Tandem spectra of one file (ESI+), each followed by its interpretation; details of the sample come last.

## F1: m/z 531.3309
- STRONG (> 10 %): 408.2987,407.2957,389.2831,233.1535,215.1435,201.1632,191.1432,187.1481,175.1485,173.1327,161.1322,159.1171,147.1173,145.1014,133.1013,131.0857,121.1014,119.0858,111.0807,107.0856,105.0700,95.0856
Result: The ion is C29H48NaO7+. Another ion of the same compound would help confirm this. It comes off at 4.6 min.

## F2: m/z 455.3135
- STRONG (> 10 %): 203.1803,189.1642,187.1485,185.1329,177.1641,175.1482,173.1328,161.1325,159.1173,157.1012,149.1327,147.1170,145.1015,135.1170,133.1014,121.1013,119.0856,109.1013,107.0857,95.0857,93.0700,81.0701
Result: Main product ions: 121.1013 C9H13+, 109.1013 C8H13+, 95.0857 C7H11+. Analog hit: enoxolone | CC1(C(=O)O)CCC2(C)CCC3(C)C(=CC(=O)C4C5(C)CCC(O)C(C)(C)C5CCC43C)C2C1 | [M+H-H2O]+ | delta +1.9793 | +O -CH2. (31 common, 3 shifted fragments) Ion formula C29H43O4+. The formula is firmer than the structure. It comes off at 4.6 min.

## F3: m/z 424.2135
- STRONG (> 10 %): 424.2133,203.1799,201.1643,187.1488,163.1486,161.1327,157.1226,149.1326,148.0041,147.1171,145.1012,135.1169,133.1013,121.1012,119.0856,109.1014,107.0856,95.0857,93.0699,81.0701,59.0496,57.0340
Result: Likely formula C20H35NO5S ([M+Na]+, ion C20H35NNaO5S+). It comes off at 4.6 min.

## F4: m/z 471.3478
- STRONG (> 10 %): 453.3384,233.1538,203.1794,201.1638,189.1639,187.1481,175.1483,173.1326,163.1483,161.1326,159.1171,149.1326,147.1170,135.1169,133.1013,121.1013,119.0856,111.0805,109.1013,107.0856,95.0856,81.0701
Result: Peaks explained: 149.1326 C11H17+, 121.1013 C9H13+, 109.1013 C8H13+, 95.0856 C7H11+. The ion is C30H47O4+. Class: Prenol lipids. It comes off at 4.7 min.

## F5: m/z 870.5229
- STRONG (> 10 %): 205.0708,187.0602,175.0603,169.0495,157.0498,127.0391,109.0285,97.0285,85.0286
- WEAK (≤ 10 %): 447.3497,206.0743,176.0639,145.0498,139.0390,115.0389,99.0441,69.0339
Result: Fragments: 205.0708 C8H13O6+, 175.0603 C7H11O5+, 127.0391 C6H7O3+. Likely formula C45H72O15 ([M+NH4]+, ion C45H76NO15+). Class: Prenol lipids. It comes off at 4.7 min.

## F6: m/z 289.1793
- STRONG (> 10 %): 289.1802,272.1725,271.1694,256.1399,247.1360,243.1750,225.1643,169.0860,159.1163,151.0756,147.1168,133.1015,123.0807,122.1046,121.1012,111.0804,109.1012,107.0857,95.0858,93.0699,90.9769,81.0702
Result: Peaks explained: 271.1694 C18H23O2+, 225.1643 C17H21+, 169.0860 C9H13O3+, 121.1012 C9H13+. The ion is C18H25O3+. It comes off at 4.7 min.

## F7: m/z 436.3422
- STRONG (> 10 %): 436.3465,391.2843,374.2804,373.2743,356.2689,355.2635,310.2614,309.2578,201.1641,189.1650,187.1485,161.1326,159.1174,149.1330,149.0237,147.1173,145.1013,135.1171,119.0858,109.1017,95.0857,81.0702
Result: No confident match or formula. It comes off at 4.8 min.

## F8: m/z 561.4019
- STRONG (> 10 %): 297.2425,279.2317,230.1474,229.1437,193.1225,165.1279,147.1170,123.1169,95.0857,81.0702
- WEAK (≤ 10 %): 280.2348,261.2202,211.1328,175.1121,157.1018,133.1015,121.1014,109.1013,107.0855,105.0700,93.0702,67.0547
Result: Peaks explained: 279.2317 C18H31O2+, 229.1437 C12H21O4+, 147.1170 C11H15+. The ion is C30H57O9+. It comes off at 4.8 min.

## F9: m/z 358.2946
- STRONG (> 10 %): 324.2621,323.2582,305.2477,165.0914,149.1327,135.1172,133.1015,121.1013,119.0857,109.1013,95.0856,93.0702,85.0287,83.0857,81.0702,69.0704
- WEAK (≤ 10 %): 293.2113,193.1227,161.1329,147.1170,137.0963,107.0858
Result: Fragments: 323.2582 C20H35O3+, 305.2477 C20H33O2+, 95.0856 C7H11+. Likely formula C20H36O4 ([M+NH4]+, ion C20H40NO4+). It comes off at 4.8 min.

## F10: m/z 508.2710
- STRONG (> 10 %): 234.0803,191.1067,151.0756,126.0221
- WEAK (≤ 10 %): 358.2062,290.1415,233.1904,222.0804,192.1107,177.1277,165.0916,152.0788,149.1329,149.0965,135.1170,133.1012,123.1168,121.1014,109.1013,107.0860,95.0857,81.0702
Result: Fragments: 358.2062 C18H32NO4S+, 234.0803 C9H16NO4S+, 191.1067 C12H15O2+, 151.0756 C9H11O2+, 126.0221 C2H8NO3S+, 81.0702 C6H9+. Likely formula C27H41NO6S ([M+H]+, ion C27H42NO6S+). Class: Prenol lipids. It comes off at 4.8 min.
Candidates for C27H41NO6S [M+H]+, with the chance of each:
  CC(=CCCC1(C)CCc2cc(O)c(C)c(C)c2O1)CCC=C(C)CCC(=O)NCCS(=O)(=O)O (in silico): 0.21
  other: 0.79

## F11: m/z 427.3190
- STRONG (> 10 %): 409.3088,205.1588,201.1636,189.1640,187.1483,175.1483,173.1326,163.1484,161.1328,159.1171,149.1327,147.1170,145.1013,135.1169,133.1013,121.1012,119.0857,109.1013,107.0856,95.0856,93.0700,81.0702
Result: Assigned ions: 159.1171 C12H15+, 133.1013 C10H13+, 121.1012 C9H13+, 107.0856 C8H11+, 95.0856 C7H11+, 81.0702 C6H9+. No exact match. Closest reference: Asiatic Acid, CC1CCC2(C(=O)O)CCC3(C)C(=CCC4C5(C)CC(O)C(O)C(C)(CO)C5CCC43C)C2C1C ([M+H-H2O]+ 471.3469), shifted by -44.0262 (-C2H4O). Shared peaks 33, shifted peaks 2. Ion formula C28H43O3+. The link is tentative. It comes off at 4.9 min.

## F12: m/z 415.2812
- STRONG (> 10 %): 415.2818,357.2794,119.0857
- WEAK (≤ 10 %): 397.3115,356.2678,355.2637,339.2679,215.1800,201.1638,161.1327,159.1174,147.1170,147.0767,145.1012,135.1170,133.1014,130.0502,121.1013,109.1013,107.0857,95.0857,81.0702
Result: Fragment formulas: 357.2794 C24H37O2+, 355.2637 C24H35O2+, 147.1170 C11H15+, 119.0857 C9H11+. The ion is C24H40NaO4+. Class: Steroids and steroid derivatives. It comes off at 5.0 min.

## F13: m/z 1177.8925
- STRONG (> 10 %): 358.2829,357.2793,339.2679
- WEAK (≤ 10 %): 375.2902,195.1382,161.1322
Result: No confident match or formula. It comes off at 5.0 min.

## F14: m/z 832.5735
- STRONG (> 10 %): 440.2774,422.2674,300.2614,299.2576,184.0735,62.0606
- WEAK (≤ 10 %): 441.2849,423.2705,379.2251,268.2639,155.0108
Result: No confident match or formula. It comes off at 5.0 min.

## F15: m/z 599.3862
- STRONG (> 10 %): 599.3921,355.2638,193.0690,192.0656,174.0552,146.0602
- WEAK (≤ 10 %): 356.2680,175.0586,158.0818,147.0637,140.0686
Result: No annotation. It comes off at 5.0 min.

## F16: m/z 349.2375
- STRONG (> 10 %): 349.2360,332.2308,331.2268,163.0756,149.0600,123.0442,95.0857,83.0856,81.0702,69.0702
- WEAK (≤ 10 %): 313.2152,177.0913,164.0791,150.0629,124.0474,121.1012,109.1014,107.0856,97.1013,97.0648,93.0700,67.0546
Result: Assigned ions: 331.2268 C21H31O3+, 163.0756 C10H11O2+, 149.0600 C9H9O2+, 123.0442 C7H7O2+, 95.0857 C7H11+, 81.0702 C6H9+. The ion is C21H33O4+. It comes off at 5.1 min.

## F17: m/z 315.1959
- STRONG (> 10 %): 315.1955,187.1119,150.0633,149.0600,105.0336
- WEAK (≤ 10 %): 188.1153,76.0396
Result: Main product ions: 187.1119 C13H15O+, 149.0600 C9H9O2+. The ion is C20H27O3+. May be an in-source fragment. It comes off at 5.1 min.

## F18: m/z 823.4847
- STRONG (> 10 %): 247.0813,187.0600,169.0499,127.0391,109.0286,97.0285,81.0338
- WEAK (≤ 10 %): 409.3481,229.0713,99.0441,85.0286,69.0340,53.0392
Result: Assigned ions: 127.0391 C6H7O3+, 109.0286 C6H5O2+. The ion is C44H71O14+. It comes off at 5.1 min.

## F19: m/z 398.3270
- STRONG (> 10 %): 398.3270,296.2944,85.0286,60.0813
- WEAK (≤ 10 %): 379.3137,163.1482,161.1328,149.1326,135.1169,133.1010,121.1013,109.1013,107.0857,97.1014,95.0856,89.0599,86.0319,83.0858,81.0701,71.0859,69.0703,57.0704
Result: acylcarnitine; CAR 16:1; C23H43NO4; [M+H]+. It comes off at 5.1 min.

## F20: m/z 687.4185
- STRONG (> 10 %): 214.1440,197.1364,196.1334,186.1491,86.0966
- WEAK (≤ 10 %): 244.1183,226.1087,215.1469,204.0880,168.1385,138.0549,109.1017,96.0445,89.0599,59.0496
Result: Assigned ions: 214.1440 C11H20NO3+, 196.1334 C11H18NO2+, 86.0966 C5H12N+. Likely formula C33H55N3O11 ([M+NH4]+, ion C33H59N4O11+). Class: Peptidomimetics. It comes off at 5.2 min.
Candidates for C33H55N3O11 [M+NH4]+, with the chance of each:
  CC(C)C1OC(=O)C(C(C)C)N(C)C(=O)C(C(C)C)OC(=O)C(C(C)C(=O)O)N(C)C(=O)C(C(C)C)OC(=O)C(C(C)C)N(C)C1=O (in silico): 0.20
  CC(C)C1OC(=O)C(C(C)C)N(C)C(=O)C(C(C)C)OC(=O)C(C(C)C)N(C)C(=O)C(C(C)C(=O)O)OC(=O)C(C(C)C)N(C)C1=O (in silico): 0.03
  other: 0.77

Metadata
Species: Mus musculus
MS platform: QExactive
Material: feces
Strain: DBA/2J
Time: 1 week
Dataset: Mouse Paroxetine administration
